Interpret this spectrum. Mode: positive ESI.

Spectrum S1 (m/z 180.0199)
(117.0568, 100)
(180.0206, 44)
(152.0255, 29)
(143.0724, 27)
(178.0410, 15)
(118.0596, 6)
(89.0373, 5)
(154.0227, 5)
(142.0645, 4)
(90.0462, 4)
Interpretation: Likely formula C9H6ClNO ([M+H]+, ion C9H7ClNO+). Class: Indoles and derivatives. (p = 0.99). Retention 3.4 min.
Annotated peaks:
  180.0206 precursor
  152.0255 C8H7ClN+ (CO lost)
  89.0373 C7H5+ (C2H2ClNO lost)

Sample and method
Source: Burkholderia
MS platform: impact
Sample metadata: medium: LB; extract: solid-phase extraction; time: 24 h
Dataset: Burkholderia trimethoprim LB
